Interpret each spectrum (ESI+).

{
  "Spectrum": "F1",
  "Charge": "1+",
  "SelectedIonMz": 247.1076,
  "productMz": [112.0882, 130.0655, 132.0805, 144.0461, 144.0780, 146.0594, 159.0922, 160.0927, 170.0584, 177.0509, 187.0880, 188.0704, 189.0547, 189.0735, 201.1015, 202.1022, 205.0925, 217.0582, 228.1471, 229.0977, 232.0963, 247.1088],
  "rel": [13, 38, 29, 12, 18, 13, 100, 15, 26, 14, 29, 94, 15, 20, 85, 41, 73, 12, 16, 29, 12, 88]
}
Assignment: [M+H]+ of C13H14N2O3. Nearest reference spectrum N-Acetyltryptophan, CC(=O)NC(Cc1c[nH]c2ccccc12)C(=O)O; the fit is partial, so an isomer is as likely. Observed at 145 s.
Assigned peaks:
  m/z 130.0655 C9H8N+
  m/z 132.0805 C9H10N+
  m/z 146.0594 C9H8NO+
  m/z 159.0922 C10H11N2+ loss of C3H4O3
  m/z 187.0880 C11H11N2O+ loss of C2H4O2
  m/z 188.0704 C11H10NO2+ loss of C2H5NO
  m/z 201.1015 C12H13N2O+ loss of CH2O2
  m/z 229.0977 C13H13N2O2+ loss of H2O
  m/z 247.1088 precursor

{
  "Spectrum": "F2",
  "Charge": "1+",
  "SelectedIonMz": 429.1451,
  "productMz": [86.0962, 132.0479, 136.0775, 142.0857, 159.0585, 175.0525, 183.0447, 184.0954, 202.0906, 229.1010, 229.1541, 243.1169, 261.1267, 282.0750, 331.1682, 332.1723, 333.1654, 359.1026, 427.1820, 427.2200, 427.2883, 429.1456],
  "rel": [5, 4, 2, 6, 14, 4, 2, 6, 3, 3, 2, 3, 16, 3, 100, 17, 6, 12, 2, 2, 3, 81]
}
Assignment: Likely formula C15H29N2O8PS ([M+H]+, ion C15H30N2O8PS+). Class: Carboxylic acids and derivatives. Confidence 0.95. Observed at 141 s.
Assigned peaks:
  m/z 86.0962 C5H12N+
  m/z 142.0857 C7H12NO2+
  m/z 159.0585 C6H11N2OS+
  m/z 184.0954 C9H14NO3+
  m/z 331.1682 C15H27N2O4S+ loss of H3PO4
  m/z 359.1026 C11H24N2O7PS+ loss of C4H6O
  m/z 429.1456 precursor
Possible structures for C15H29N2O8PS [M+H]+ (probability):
  butanoyl-4'-phosphopantetheine, CCCC(=O)SCCNC(=O)CCNC(=O)C(O)C(C)(C)COP(=O)(O)O, p=11%
  other, p=89%

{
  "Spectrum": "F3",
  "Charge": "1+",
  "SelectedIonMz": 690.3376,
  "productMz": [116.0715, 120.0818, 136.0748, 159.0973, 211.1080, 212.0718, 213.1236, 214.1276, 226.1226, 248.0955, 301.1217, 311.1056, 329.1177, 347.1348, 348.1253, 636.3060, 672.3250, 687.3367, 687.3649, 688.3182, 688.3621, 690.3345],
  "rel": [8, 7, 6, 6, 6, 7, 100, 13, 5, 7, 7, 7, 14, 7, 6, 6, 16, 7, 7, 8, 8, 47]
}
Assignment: Best formula C39H45F2N3O6 as [M+H]+; not identified further. Observed at 148 s.
Assigned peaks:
  m/z 116.0715 C5H10NO2+
  m/z 136.0748 C8H10NO+
  m/z 159.0973 C9H13F2+
  m/z 347.1348 C22H17F2N2+
  m/z 636.3060 C39H40F2N3O3+ loss of 3 H2O
  m/z 672.3250 C39H44F2N3O5+ loss of H2O
  m/z 690.3345 precursor

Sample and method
Source: Mus musculus
Mass spectrometer: Bruker impact HD (Q-TOF)
Material: cecum
Time: embryonic day 17.5
Study: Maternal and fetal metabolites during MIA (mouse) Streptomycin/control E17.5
